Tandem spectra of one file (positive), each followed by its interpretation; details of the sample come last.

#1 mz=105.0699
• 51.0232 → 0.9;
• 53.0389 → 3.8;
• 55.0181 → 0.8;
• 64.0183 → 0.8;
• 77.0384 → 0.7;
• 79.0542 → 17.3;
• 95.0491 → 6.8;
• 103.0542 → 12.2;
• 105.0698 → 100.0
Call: Ion formula C8H9+; adduct and structure open. It comes off at 477 s.
Peak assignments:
51.0232 = C4H3+ loss of C4H6
53.0389 = C4H5+ loss of C4H4
79.0542 = C6H7+ loss of C2H2
105.0698 = C8H9+ precursor

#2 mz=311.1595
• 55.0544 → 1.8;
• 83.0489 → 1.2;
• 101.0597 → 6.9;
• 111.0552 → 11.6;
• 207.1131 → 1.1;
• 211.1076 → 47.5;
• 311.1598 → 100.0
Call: Best ion formula, uncertain: C15H23N2O5+. Another ion of the same compound would help confirm this. It comes off at 478 s.
Peak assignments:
101.0597 = C5H9O2+
111.0552 = C5H7N2O+
211.1076 = C10H15N2O3+
311.1598 = C15H23N2O5+ precursor

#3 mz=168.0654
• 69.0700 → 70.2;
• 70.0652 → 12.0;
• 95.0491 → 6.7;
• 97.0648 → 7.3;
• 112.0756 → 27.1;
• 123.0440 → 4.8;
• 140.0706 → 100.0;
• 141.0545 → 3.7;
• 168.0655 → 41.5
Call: Ion formula C8H10NO3+; adduct and structure open. It comes off at 478 s.
Peak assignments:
69.0700 = C5H9+ loss of C3HNO3
70.0652 = C4H8N+ loss of C4H2O3
95.0491 = C6H7O+ loss of C2H3NO2
97.0648 = C6H9O+ loss of C2HNO2
112.0756 = C6H10NO+ loss of C2O2
123.0440 = C7H7O2+ loss of CH3NO
140.0706 = C7H10NO2+ loss of CO
168.0655 = C8H10NO3+ precursor

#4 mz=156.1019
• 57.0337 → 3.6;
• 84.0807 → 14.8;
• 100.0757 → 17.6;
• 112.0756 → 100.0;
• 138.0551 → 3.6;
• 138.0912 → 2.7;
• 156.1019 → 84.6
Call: Ion formula C8H14NO2+; adduct and structure open. It comes off at 478 s.
Peak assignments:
84.0807 = C5H10N+ loss of C3H4O2
100.0757 = C5H10NO+ loss of C3H4O
112.0756 = C6H10NO+ loss of C2H4O
156.1019 = C8H14NO2+ precursor

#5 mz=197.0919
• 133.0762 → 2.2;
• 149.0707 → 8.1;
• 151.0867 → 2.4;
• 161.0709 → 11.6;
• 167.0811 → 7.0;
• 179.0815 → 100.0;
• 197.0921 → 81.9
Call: Ion formula C9H13N2O3+; adduct and structure open. It comes off at 478 s.
Peak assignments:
149.0707 = C8H9N2O+ loss of CH4O2
161.0709 = C9H9N2O+ loss of 2 H2O
167.0811 = C8H11N2O2+ loss of CH2O
179.0815 = C9H11N2O2+ loss of H2O
197.0921 = C9H13N2O3+ precursor

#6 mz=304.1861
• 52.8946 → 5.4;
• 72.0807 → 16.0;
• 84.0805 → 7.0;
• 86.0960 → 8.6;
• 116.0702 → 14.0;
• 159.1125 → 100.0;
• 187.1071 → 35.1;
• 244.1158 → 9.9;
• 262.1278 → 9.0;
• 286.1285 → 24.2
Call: Likely formula C13H25N3O5 ([M+H]+, ion C13H26N3O5+). It comes off at 479 s.
Peak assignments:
72.0807 = C4H10N+
84.0805 = C5H10N+
86.0960 = C5H12N+
116.0702 = C5H10NO2+
159.1125 = C7H15N2O2+
187.1071 = C8H15N2O3+
Possible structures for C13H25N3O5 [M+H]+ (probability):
Ser-Val-Val, CC(C)C(NC(=O)C(NC(=O)C(N)CO)C(C)C)C(=O)O (48%)
Val-Ser-Val, CC(C)C(N)C(=O)NC(CO)C(=O)NC(C(=O)O)C(C)C (3%)
none of these (49%)

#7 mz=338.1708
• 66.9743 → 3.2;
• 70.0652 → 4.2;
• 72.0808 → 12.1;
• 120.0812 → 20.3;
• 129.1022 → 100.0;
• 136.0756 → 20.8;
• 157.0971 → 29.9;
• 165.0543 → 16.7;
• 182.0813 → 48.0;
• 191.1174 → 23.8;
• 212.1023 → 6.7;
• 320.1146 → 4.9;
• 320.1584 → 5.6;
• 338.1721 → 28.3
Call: Likely formula C16H23N3O5 ([M+H]+, ion C16H24N3O5+). It comes off at 481 s.
Peak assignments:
70.0652 = C4H8N+
72.0808 = C4H10N+
120.0812 = C8H10N+
129.1022 = C6H13N2O+
136.0756 = C8H10NO+
157.0971 = C7H13N2O2+
165.0543 = C9H9O3+
182.0813 = C9H12NO3+
191.1174 = C11H15N2O+
212.1023 = C9H14N3O3+
338.1721 = C16H24N3O5+ precursor
Possible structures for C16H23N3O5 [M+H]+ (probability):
Gly-Val-Tyr, CC(C)C(NC(=O)CN)C(=O)NC(Cc1ccc(O)cc1)C(=O)O (8%)
Val-Gly-Tyr, CC(C)C(N)C(=O)NCC(=O)NC(Cc1ccc(O)cc1)C(=O)O (6%)
none of these (86%)

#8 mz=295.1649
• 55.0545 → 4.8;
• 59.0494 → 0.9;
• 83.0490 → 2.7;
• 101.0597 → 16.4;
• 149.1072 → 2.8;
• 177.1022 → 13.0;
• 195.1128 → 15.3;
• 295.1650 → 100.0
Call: Ion formula C15H23N2O4+; adduct and structure open. It comes off at 481 s.
Peak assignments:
55.0545 = C4H7+
59.0494 = C3H7O+
83.0490 = C5H7O+
101.0597 = C5H9O2+
149.1072 = C9H13N2+
177.1022 = C10H13N2O+
195.1128 = C10H15N2O2+
295.1650 = C15H23N2O4+ precursor

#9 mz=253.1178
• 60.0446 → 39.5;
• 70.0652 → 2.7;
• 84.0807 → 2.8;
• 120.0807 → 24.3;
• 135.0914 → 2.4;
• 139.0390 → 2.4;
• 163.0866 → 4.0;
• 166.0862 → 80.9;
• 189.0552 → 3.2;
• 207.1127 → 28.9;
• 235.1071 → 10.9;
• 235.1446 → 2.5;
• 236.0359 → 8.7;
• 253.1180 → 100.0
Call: Formula C12H16N2O4, ion [M+H]+. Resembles Ser-phe (C(=O)(NC(Cc1ccccc1)C(=O)O)C(N)CO) but not peak for peak; possibly an isomer. Class: Organic acids and derivatives / Carboxylic acids and derivatives. It comes off at 482 s.
Peak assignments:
60.0446 = C2H6NO+
70.0652 = C4H8N+
84.0807 = C5H10N+
120.0807 = C8H10N+
166.0862 = C9H12NO2+ loss of C3H5NO2
207.1127 = C11H15N2O2+ loss of CH2O2
235.1071 = C12H15N2O3+ loss of H2O
253.1180 = C12H17N2O4+ precursor

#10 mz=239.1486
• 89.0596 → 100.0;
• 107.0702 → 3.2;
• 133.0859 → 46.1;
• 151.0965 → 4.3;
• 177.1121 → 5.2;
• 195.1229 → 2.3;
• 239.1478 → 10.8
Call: Ion formula C10H23O6+; adduct and structure open. Likely class: Organooxygen compounds. May be an in-source fragment. It comes off at 483 s.
Peak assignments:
89.0596 = C4H9O2+
133.0859 = C6H13O3+
151.0965 = C6H15O4+ loss of C4H8O2
177.1121 = C8H17O4+ loss of C2H6O2
239.1478 = C10H23O6+ precursor

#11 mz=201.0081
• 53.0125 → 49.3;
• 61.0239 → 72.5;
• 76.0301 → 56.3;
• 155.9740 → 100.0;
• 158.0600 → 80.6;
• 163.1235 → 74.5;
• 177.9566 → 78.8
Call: Unassigned. It comes off at 484 s.

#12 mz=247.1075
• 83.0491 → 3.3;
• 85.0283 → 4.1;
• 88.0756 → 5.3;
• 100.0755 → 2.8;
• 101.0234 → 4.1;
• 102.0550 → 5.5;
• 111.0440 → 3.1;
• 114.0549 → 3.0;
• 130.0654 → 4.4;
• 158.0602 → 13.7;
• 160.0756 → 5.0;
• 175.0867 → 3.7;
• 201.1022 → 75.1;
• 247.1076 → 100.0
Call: Likely formula C13H14N2O3 ([M+H]+, ion C13H15N2O3+). Likely class: Carboxylic acids and derivatives. It comes off at 485 s.
Peak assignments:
83.0491 = C5H7O+
85.0283 = C4H5O2+
88.0756 = C4H10NO+
101.0234 = C4H5O3+
102.0550 = C4H8NO2+
111.0440 = C6H7O2+
114.0549 = C5H8NO2+
130.0654 = C9H8N+
158.0602 = C10H8NO+ loss of C3H7NO2
160.0756 = C10H10NO+ loss of C3H5NO2
175.0867 = C10H11N2O+ loss of C3H4O2
201.1022 = C12H13N2O+ loss of CH2O2
247.1076 = C13H15N2O3+ precursor

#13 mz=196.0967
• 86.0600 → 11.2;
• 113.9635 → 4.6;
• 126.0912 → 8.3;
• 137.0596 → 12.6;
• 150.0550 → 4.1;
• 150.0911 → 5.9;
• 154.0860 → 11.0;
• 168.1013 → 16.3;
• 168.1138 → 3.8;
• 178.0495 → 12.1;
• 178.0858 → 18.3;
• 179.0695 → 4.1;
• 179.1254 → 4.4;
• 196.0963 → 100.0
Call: Ion formula C10H14NO3+; adduct and structure open. It comes off at 485 s.
Peak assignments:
86.0600 = C4H8NO+
126.0912 = C7H12NO+ loss of C3H2O2
137.0596 = C8H9O2+ loss of C2H5NO
150.0550 = C8H8NO2+ loss of C2H6O
150.0911 = C9H12NO+ loss of CH2O2
154.0860 = C8H12NO2+ loss of C2H2O
168.1013 = C9H14NO2+ loss of CO
178.0858 = C10H12NO2+ loss of H2O
179.0695 = C10H11O3+ loss of NH3
196.0963 = C10H14NO3+ precursor
Possible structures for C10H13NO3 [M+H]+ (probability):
N-Acetyldopamine, CC(=O)NCCc1ccc(O)c(O)c1 (36%)
none of these (64%)

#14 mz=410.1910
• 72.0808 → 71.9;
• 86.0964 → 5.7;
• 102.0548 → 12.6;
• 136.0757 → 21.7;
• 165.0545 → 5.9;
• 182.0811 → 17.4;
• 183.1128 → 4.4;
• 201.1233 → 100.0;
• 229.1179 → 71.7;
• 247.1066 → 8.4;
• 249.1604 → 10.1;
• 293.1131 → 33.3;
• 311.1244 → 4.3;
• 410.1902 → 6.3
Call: Likely formula C19H27N3O7 ([M+H]+, ion C19H28N3O7+). Likely class: Polypeptides. It comes off at 485 s.
Peak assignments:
72.0808 = C4H10N+
86.0964 = C5H12N+
102.0548 = C4H8NO2+
136.0757 = C8H10NO+
165.0545 = C9H9O3+
182.0811 = C9H12NO3+
183.1128 = C9H15N2O2+
201.1233 = C9H17N2O3+
229.1179 = C10H17N2O4+
249.1604 = C14H21N2O2+
293.1131 = C14H17N2O5+
311.1244 = C14H19N2O6+ loss of C5H9NO
410.1902 = C19H28N3O7+ precursor
Possible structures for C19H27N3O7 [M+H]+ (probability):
Val-Glu-Tyr, CC(C)C(N)C(=O)NC(CCC(=O)O)C(=O)NC(Cc1ccc(O)cc1)C(=O)O (44%)
Glu-Val-Tyr, CC(C)C(NC(=O)C(N)CCC(=O)O)C(=O)NC(Cc1ccc(O)cc1)C(=O)O (5%)
none of these (51%)

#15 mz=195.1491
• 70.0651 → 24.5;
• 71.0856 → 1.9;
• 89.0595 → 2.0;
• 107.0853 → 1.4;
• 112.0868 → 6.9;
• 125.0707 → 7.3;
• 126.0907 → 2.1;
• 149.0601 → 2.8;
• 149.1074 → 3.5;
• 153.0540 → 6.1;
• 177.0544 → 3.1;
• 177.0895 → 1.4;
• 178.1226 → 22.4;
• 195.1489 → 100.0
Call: Best ion formula, uncertain: C11H19N2O+. It comes off at 485 s.
Peak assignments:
70.0651 = C4H8N+
71.0856 = C5H11+
107.0853 = C8H11+ loss of C3H8N2O
125.0707 = C6H9N2O+ loss of C5H10
126.0907 = C7H12NO+ loss of C4H7N
149.1074 = C9H13N2+ loss of C2H6O
178.1226 = C11H16NO+ loss of NH3
195.1489 = C11H19N2O+ precursor

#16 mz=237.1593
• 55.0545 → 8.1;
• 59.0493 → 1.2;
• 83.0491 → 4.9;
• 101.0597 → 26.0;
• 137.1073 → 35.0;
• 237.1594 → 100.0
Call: Ion formula C13H21N2O2+; adduct and structure open. It comes off at 486 s.
Peak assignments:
55.0545 = C4H7+
83.0491 = C5H7O+
101.0597 = C5H9O2+
137.1073 = C8H13N2+
237.1594 = C13H21N2O2+ precursor

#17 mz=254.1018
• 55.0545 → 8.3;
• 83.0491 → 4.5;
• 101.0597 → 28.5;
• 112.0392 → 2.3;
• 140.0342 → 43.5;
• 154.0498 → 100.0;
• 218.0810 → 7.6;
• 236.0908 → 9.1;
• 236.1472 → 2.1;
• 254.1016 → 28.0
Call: Ion formula C12H16NO5+; adduct and structure open. Likely class: Pyridines and derivatives. It comes off at 486 s.
Peak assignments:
55.0545 = C4H7+
83.0491 = C5H7O+
101.0597 = C5H9O2+
140.0342 = C6H6NO3+
154.0498 = C7H8NO3+
218.0810 = C12H12NO3+ loss of 2 H2O
236.0908 = C12H14NO4+ loss of H2O
254.1016 = C12H16NO5+ precursor

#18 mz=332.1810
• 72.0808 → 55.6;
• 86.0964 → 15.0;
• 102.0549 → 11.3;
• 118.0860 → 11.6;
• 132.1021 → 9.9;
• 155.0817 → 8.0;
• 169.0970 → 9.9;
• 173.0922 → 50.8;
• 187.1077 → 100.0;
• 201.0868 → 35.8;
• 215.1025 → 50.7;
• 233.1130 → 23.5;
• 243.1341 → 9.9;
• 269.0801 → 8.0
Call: Likely formula C14H25N3O6 ([M+H]+, ion C14H26N3O6+). It comes off at 486 s.
Peak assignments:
72.0808 = C4H10N+
86.0964 = C5H12N+
102.0549 = C4H8NO2+
118.0860 = C5H12NO2+
132.1021 = C6H14NO2+
155.0817 = C7H11N2O2+
169.0970 = C8H13N2O2+
173.0922 = C7H13N2O3+
187.1077 = C8H15N2O3+
201.0868 = C8H13N2O4+
215.1025 = C9H15N2O4+
233.1130 = C9H17N2O5+ loss of C5H9NO
243.1341 = C11H19N2O4+ loss of C3H7NO2

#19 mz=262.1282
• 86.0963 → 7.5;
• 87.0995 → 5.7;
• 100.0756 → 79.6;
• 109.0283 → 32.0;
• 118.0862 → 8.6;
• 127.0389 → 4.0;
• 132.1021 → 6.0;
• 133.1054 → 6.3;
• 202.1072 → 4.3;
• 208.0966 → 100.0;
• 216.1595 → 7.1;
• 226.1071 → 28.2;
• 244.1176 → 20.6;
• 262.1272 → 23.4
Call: Likely formula C11H19NO6 ([M+H]+, ion C11H20NO6+). It comes off at 487 s.
Peak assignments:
86.0963 = C5H12N+
100.0756 = C5H10NO+
109.0283 = C6H5O2+
118.0862 = C5H12NO2+
127.0389 = C6H7O3+
132.1021 = C6H14NO2+
202.1072 = C9H16NO4+ loss of C2H4O2
208.0966 = C11H14NO3+ loss of 3 H2O
226.1071 = C11H16NO4+ loss of 2 H2O
244.1176 = C11H18NO5+ loss of H2O
262.1272 = C11H20NO6+ precursor
Possible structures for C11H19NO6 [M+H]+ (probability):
CC(O)(CC(=O)O)CC(=O)NCCCCC(=O)O (in silico) (14%)
none of these (86%)

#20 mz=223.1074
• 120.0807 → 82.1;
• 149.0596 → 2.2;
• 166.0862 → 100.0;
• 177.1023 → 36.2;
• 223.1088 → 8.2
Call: [M+H]+ of C11H14N2O3: Glycyl-phenylalanine, NCC(=O)NC(Cc1ccccc1)C(=O)O, or an isomer much like it. Likely class: Carboxylic acids and derivatives. It comes off at 488 s.
Peak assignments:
120.0807 = C8H10N+
166.0862 = C9H12NO2+ loss of C2H3NO
177.1023 = C10H13N2O+ loss of CH2O2
223.1088 = C11H15N2O3+ precursor
Possible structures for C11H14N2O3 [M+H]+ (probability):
Glycyl-phenylalanine, NCC(=O)NC(Cc1ccccc1)C(=O)O (93%)
none of these (7%)

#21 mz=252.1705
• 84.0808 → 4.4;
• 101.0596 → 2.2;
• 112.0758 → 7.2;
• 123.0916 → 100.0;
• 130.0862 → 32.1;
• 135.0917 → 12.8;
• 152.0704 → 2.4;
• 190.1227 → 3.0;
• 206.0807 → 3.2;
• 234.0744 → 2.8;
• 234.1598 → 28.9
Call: Ion formula C13H22N3O2+; adduct and structure open. It comes off at 488 s.
Peak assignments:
84.0808 = C5H10N+
112.0758 = C6H10NO+
123.0916 = C7H11N2+
130.0862 = C6H12NO2+
135.0917 = C8H11N2+
234.1598 = C13H20N3O+ loss of H2O

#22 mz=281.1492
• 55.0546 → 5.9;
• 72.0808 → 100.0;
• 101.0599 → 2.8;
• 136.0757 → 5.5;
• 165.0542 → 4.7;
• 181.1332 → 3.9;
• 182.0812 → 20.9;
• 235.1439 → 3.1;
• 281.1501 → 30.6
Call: Putatively Val-Tyr (C14H20N2O4, [M+H]+): CC(C)C(N)C(=O)NC(Cc1ccc(O)cc1)C(=O)O. (Carboxylic acids and derivatives). It comes off at 488 s.
Peak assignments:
55.0546 = C4H7+
72.0808 = C4H10N+ valine immonium
136.0757 = C8H10NO+ tyrosine immonium
165.0542 = C9H9O3+ from *C(Cc1ccc(O)cc1)C(=O)O
182.0812 = C9H12NO3+ from *NC(Cc1ccc(O)cc1)C(=O)O
235.1439 = C13H19N2O2+ loss of CH2O2
281.1501 = C14H21N2O4+ precursor

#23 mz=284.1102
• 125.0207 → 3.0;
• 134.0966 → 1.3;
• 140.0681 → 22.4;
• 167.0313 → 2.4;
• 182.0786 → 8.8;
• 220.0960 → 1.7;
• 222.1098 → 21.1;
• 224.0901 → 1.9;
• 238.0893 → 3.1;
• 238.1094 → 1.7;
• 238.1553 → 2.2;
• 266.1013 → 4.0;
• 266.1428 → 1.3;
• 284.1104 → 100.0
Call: Likely formula C11H19NO6 ([M+Na]+, ion C11H19NNaO6+). It comes off at 488 s.
Peak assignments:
125.0207 = C4H6NaO3+
134.0966 = C9H12N+
140.0681 = C5H11NNaO2+
167.0313 = C6H8NaO4+
182.0786 = C7H13NNaO3+
222.1098 = C10H17NNaO3+ loss of CH2O3
224.0901 = C9H15NNaO4+ loss of C2H4O2
284.1104 = C11H19NNaO6+ precursor

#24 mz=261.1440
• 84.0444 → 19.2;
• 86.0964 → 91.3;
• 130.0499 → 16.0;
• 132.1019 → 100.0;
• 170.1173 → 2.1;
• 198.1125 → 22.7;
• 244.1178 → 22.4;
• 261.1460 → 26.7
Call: Level 2: gamma-Glutamylleucine | C11H20N2O5 | [M+H]+ | C(C(C)C)C(NC(=O)CCC(N)C(=O)O)C(=O)O No standard was run, so an isomer is possible. (Carboxylic acids and derivatives). It comes off at 489 s.
Peak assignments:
84.0444 = C4H6NO+
86.0964 = C5H12N+
130.0499 = C5H8NO3+
132.1019 = C6H14NO2+
170.1173 = C9H16NO2+ loss of C2H5NO3
198.1125 = C10H16NO3+ loss of CH5NO2
244.1178 = C11H18NO5+ loss of NH3
261.1460 = C11H21N2O5+ precursor

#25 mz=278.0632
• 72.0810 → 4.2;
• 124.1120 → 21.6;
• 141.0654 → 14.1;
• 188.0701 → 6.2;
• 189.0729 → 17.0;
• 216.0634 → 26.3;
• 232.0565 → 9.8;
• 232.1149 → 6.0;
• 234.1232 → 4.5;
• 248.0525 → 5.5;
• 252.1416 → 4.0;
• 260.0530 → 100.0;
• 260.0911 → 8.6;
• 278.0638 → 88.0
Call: Likely formula C11H13NO6 ([M+Na]+, ion C11H13NNaO6+). It comes off at 489 s.
Peak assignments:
72.0810 = C4H10N+
216.0634 = C10H11NNaO3+ loss of CH2O3
248.0525 = C10H11NNaO5+ loss of CH2O
260.0530 = C11H11NNaO5+ loss of H2O
278.0638 = C11H13NNaO6+ precursor
Possible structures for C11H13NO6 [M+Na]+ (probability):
O=C(O)C(CO)N1C(=O)C2C3CCC(O3)C2C1=O (36%)
none of these (64%)

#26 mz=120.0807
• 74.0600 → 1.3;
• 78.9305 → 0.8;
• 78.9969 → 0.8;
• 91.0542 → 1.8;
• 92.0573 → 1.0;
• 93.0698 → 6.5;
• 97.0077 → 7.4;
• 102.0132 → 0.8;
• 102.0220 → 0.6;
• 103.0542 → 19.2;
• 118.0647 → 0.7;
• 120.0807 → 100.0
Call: Ion formula C8H10N+; adduct and structure open. May be an in-source fragment. It comes off at 490 s.
Peak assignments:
91.0542 = C7H7+ loss of CH3N
93.0698 = C7H9+ loss of HCN
103.0542 = C8H7+ loss of NH3
120.0807 = C8H10N+ precursor

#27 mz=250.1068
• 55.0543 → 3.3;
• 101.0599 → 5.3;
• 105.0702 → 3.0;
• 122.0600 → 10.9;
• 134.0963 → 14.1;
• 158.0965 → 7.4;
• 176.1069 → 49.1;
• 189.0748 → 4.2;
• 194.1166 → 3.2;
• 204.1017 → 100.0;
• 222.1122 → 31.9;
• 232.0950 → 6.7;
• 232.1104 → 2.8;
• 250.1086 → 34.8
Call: Ion formula C13H16NO4+; adduct and structure open. It comes off at 492 s.
Peak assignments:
101.0599 = C5H9O2+
122.0600 = C7H8NO+
134.0963 = C9H12N+
158.0965 = C11H12N+ loss of C2H4O4
176.1069 = C11H14NO+ loss of C2H2O3
204.1017 = C12H14NO2+ loss of CH2O2
222.1122 = C12H16NO3+ loss of CO
250.1086 = C13H16NO4+ precursor

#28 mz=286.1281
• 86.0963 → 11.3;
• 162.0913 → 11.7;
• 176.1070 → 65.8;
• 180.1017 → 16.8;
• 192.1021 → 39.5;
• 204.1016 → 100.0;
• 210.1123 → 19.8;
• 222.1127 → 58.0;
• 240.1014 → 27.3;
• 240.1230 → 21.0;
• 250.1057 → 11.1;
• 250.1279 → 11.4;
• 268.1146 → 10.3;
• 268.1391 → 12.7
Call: Likely formula C13H19NO6 ([M+H]+, ion C13H20NO6+). It comes off at 492 s.
Peak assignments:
86.0963 = C5H12N+
162.0913 = C10H12NO+
176.1070 = C11H14NO+
180.1017 = C10H14NO2+
192.1021 = C11H14NO2+ loss of C2H6O4
204.1016 = C12H14NO2+ loss of CH6O4
210.1123 = C11H16NO3+ loss of C2H4O3
222.1127 = C12H16NO3+ loss of CH2O2 + H2O
240.1230 = C12H18NO4+ loss of CH2O2

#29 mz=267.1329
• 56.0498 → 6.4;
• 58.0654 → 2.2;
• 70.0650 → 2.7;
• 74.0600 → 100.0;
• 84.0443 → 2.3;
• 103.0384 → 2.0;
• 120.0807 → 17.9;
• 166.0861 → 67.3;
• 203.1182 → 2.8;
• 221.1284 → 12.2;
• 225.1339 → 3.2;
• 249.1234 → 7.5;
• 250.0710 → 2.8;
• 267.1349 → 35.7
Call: Level 2: H-Thr-Phe-OH | C13H18N2O4 | [M+H]+ | CC(O)C(N)C(=O)NC(Cc1ccccc1)C(=O)O. Belongs to Organic acids and derivatives / Carboxylic acids and derivatives. It comes off at 493 s.
Peak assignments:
56.0498 = C3H6N+
58.0654 = C3H8N+
70.0650 = C4H8N+
74.0600 = C3H8NO+
84.0443 = C4H6NO+
120.0807 = C8H10N+ phenylalanine immonium
166.0861 = C9H12NO2+ from *NC(Cc1ccccc1)C(=O)O
203.1182 = C12H15N2O+ loss of CH2O2 + H2O
221.1284 = C12H17N2O2+ loss of CH2O2
249.1234 = C13H17N2O3+ loss of H2O
267.1349 = C13H19N2O4+ precursor

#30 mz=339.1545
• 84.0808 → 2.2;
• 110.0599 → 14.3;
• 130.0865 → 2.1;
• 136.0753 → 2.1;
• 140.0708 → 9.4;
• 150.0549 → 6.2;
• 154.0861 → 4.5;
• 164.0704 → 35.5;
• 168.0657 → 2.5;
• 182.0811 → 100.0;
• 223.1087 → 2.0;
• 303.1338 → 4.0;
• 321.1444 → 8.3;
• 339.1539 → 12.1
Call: Ion formula C16H23N2O6+; adduct and structure open. It comes off at 495 s.
Peak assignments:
110.0599 = C6H8NO+
140.0708 = C7H10NO2+
150.0549 = C8H8NO2+
154.0861 = C8H12NO2+
164.0704 = C9H10NO2+
182.0811 = C9H12NO3+
303.1338 = C16H19N2O4+ loss of 2 H2O
321.1444 = C16H21N2O5+ loss of H2O
339.1539 = C16H23N2O6+ precursor

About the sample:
Species: Homo sapiens
Extract: wet
Method: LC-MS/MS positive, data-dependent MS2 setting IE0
Treatment: vegan diet
Material: stool
Project: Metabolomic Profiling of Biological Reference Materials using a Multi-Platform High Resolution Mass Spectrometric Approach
